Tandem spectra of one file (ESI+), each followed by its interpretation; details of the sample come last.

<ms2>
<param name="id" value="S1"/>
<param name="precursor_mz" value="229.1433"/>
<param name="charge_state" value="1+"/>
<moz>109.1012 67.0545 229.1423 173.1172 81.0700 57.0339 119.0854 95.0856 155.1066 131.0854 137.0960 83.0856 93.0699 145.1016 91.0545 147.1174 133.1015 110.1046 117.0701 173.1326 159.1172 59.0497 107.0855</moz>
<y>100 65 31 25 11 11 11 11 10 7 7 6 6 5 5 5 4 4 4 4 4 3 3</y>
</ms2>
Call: Likely formula C12H20O4 ([M+H]+, ion C12H21O4+). (p = 0.95). It comes off at 5.4 min.

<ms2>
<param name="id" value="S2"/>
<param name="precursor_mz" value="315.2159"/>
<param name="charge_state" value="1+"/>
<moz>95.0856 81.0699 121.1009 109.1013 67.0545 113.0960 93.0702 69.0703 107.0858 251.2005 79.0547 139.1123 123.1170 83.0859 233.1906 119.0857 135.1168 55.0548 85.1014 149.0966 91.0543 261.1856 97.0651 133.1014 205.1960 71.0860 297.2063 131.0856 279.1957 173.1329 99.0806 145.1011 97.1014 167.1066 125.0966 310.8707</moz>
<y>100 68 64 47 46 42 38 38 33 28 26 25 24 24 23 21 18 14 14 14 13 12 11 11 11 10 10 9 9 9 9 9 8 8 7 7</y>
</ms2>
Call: Ion formula C17H31O5+; adduct and structure open. (p = 1.00). It comes off at 5.3 min.

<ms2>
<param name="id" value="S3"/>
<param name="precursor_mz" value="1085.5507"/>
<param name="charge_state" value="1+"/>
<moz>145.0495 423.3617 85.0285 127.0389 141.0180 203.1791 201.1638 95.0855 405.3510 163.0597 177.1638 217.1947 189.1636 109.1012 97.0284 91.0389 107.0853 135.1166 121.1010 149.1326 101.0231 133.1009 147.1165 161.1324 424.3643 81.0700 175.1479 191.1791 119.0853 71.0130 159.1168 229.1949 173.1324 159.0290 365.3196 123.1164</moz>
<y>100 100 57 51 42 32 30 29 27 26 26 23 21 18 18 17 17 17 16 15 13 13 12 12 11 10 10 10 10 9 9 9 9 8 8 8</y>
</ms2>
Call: Ion formula C54H85O22+; adduct and structure open. (p = 0.98). It comes off at 5.2 min.

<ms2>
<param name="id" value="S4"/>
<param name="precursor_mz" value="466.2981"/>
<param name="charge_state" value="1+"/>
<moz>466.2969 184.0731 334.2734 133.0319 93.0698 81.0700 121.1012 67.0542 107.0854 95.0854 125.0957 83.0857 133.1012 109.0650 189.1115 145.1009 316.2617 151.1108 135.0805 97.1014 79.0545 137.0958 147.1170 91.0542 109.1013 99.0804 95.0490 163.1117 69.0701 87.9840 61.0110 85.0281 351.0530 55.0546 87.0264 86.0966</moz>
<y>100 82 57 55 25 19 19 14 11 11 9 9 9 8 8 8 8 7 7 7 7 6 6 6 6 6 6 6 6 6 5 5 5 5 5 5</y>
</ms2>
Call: Peaks explained: 334.2734 C21H36NO2+, 133.0319 C5H9O2S+. Formula only (level 4): ion C26H44NO4S+; adduct uncertain. It comes off at 5.2 min.

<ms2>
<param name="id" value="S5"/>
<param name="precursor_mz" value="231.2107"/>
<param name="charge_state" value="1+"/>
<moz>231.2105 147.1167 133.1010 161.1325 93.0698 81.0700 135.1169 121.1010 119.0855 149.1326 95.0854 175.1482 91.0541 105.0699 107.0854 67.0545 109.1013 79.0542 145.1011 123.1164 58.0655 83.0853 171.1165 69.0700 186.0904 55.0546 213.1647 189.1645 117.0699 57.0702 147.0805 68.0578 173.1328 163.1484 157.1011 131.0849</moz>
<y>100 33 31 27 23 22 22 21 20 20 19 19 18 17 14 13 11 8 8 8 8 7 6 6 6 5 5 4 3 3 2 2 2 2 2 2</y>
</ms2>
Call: Ion formula C17H27+; adduct and structure open. (p = 1.00). It comes off at 5.5 min.

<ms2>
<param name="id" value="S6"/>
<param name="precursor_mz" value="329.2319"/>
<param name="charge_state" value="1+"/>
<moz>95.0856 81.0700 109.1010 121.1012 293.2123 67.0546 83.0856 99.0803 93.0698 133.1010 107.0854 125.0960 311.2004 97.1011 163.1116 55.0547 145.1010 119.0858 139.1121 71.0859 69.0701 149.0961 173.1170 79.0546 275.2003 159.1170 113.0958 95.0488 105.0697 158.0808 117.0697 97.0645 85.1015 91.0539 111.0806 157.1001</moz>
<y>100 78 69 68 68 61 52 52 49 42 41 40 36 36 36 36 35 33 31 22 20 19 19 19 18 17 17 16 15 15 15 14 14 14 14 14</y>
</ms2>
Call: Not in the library, but it fragments like FA 18:2;O offset by +31.9898 = +O2. Ion C18H33O5+, neutral C18H32O5. The link is tentative. It comes off at 5.2 min.

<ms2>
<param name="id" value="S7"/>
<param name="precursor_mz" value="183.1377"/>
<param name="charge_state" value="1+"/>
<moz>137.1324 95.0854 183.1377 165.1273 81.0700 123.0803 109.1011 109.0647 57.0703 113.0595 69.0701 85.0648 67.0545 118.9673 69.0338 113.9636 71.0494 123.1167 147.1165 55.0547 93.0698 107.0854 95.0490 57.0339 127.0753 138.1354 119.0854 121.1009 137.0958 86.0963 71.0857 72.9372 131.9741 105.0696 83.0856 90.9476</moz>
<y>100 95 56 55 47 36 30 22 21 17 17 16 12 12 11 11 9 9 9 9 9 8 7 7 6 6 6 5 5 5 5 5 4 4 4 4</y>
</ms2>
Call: Assigned ions: 165.1273 C11H17O+, 137.1324 C10H17+, 95.0854 C7H11+, 81.0700 C6H9+. Likely formula C11H18O2 ([M+H]+, ion C11H19O2+). (p = 0.82). It comes off at 5.3 min.

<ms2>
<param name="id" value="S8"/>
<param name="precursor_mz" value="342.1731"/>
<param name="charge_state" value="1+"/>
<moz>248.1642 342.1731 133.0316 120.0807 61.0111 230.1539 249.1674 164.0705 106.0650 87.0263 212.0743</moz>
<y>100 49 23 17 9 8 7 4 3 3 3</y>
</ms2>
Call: Main product ions: 248.1642 C15H22NO2+, 230.1539 C15H20NO+, 133.0316 C5H9O2S+, 120.0807 C8H10N+, 61.0111 C2H5S+. Best ion formula, uncertain: C17H28NO4S+. (p = 0.59). It comes off at 5.2 min.

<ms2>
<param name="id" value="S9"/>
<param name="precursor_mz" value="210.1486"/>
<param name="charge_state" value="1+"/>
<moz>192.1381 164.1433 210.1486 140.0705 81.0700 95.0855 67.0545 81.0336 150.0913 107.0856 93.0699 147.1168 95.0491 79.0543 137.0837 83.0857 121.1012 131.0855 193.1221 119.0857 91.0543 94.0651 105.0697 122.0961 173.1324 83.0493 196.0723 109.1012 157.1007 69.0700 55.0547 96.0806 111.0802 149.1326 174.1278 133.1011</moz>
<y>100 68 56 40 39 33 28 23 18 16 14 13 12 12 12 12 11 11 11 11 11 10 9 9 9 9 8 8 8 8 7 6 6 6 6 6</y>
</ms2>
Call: Main product ions: 192.1381 C12H18NO+, 164.1433 C11H18N+, 140.0705 C7H10NO2+, 81.0700 C6H9+. Likely formula C12H19NO2 ([M+H]+, ion C12H20NO2+). (p = 0.80). It comes off at 5.3 min.

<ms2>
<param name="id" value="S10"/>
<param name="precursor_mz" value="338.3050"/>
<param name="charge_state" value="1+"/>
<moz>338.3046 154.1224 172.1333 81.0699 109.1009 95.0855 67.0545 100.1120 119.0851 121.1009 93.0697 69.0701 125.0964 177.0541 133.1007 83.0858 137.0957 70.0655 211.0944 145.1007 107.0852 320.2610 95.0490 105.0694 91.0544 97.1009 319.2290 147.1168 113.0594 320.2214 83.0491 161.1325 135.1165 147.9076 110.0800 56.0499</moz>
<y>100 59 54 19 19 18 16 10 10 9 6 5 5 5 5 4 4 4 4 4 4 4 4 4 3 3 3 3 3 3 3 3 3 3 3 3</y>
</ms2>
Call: Best ion formula, uncertain: C21H40NO2+. (p = 0.79). It comes off at 5.3 min.

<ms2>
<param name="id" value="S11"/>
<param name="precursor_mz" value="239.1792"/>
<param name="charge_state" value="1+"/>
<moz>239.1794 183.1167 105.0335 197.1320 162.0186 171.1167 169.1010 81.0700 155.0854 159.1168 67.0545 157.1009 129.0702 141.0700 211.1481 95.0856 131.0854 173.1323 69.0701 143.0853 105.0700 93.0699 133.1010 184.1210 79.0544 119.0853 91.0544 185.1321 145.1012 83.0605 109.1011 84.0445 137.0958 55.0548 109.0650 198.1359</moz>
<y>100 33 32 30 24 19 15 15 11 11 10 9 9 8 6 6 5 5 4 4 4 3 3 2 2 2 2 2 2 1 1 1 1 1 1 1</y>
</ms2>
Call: Ion formula C18H23+; adduct and structure open. (p = 0.98). It comes off at 5.2 min.

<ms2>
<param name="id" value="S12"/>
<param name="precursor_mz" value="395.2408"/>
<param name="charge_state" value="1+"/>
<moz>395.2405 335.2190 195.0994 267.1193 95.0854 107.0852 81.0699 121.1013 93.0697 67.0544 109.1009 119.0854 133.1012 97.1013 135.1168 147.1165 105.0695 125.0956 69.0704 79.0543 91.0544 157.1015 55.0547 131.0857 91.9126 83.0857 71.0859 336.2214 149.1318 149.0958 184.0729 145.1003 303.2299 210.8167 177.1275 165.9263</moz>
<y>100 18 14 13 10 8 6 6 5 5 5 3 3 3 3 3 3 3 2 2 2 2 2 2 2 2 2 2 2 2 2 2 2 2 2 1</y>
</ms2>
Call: Peaks explained: 335.2190 C18H32NaO4+, 267.1193 C12H20NaO5+, 195.0994 C9H16NaO3+, 107.0852 C8H11+, 95.0854 C7H11+, 81.0699 C6H9+. Likely formula C20H36O6 ([M+Na]+, ion C20H36NaO6+). (p = 0.91). It comes off at 5.3 min.

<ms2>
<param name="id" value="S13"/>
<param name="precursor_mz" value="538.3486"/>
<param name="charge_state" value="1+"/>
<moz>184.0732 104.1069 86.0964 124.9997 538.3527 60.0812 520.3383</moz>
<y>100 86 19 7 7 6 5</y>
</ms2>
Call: Lipid LPC 18:1;O (C26H52NO8P, [M+H]+); chains and positions are not fixed. (p = 0.91). It comes off at 5.1 min.

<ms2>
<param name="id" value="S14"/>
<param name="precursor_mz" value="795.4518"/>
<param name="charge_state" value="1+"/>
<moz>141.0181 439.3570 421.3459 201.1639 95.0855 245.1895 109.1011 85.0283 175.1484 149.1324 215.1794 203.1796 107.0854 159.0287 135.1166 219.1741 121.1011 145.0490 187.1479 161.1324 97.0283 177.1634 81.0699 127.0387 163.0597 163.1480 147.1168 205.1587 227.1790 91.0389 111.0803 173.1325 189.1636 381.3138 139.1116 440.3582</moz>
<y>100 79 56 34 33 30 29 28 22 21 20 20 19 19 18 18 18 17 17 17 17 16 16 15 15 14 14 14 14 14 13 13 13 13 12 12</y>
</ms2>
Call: Tentative: Olean-12-en-28-oic acid, 3-[(3-O-beta-D-glucopyranosyl-beta-D-glucopyranuronosyl)oxy]-, (3beta)- (C42H66O14, [M+H]+), CC1(C)CCC2(C(=O)O)CCC3(C)C(=CCC4C5(C)CCC(OC6OC(C(=O)O)C(O)C(OC7OC(CO)C(O)C(O)C7O)C6O)C(C)(C)C5CCC43C)C2C1, or a close isomer. Could also be Wedelin (CC1(C)CCC2(C(=O)OC3OC(CO)C(O)C(O)C3O)CCC3(C)C(=CCC4C5(C)CCC(OC6OC(C(=O)O)C(O)C(O)C6O)C(C)(C)C5CCC43C)C2C1). Belongs to Lipids and lipid-like molecules > Prenol lipids. It comes off at 5.2 min.

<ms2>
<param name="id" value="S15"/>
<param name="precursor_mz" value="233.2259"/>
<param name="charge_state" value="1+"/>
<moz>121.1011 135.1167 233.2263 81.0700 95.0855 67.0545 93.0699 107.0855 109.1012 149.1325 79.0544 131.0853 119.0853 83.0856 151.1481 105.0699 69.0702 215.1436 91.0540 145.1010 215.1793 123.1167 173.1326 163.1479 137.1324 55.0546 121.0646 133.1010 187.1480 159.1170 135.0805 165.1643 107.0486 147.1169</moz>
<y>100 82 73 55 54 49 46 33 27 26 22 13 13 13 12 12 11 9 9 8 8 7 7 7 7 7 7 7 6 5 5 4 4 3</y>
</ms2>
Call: Ion formula C17H29+; adduct and structure open. (p = 1.00). It comes off at 5.2 min.

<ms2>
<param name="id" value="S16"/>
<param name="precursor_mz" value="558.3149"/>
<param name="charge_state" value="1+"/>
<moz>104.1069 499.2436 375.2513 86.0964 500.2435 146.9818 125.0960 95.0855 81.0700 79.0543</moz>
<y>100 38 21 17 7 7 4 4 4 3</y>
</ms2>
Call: Likely formula C26H50NO8P ([M+Na]+, ion C26H50NNaO8P+). Likely class: Glycerophospholipids. (p = 0.96). It comes off at 5.4 min.

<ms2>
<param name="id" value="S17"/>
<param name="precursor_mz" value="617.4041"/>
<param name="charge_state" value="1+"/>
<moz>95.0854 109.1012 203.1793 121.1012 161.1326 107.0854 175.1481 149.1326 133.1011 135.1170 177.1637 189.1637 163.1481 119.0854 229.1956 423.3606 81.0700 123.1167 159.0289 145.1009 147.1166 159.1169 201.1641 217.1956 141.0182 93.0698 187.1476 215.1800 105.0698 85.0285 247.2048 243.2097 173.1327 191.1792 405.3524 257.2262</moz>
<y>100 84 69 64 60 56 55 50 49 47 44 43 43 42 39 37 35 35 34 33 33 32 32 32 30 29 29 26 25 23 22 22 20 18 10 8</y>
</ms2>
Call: Fragments: 203.1793 C15H23+, 161.1326 C12H17+, 121.1012 C9H13+, 109.1012 C8H13+, 107.0854 C8H11+, 95.0854 C7H11+. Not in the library, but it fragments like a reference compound (CC(=O)OCC1(C)C(OC(C)=O)CCC2(C)CC3CCC4=C(CC(=O)C5C4(C)CCC(OC(C)=O)C5(C)C)CC3(C)CC21) offset by +18.0106 = +H2O. Ion formula C36H57O8+. Most simply water added: a hydrated form, or a less dehydrated ion of the same compound, position undetermined. It comes off at 5.1 min.

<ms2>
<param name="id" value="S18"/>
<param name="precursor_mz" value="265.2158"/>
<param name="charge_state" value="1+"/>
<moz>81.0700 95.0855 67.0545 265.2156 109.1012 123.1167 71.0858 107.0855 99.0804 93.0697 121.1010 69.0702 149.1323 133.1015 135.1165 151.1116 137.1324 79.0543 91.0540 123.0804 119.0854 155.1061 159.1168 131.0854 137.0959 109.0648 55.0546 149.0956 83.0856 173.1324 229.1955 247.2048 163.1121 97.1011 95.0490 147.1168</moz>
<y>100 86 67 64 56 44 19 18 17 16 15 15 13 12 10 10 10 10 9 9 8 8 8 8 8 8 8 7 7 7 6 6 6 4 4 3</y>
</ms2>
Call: Ion formula C17H29O2+; adduct and structure open. (p = 1.00). It comes off at 5.3 min.

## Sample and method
Source given for the study: C57BL/6N
MS platform: Q Exactive
Study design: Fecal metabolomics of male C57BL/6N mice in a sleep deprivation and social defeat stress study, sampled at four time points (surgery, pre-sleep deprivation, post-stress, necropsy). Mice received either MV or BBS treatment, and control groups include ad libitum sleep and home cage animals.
Material: control food
Method: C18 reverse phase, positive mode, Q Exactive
Extract: methanol-water (1:1)
Latitude and longitude as deposited: 42.06 N, 87.67 W
Time: necropsy
Dataset: ONR Primary - Stool
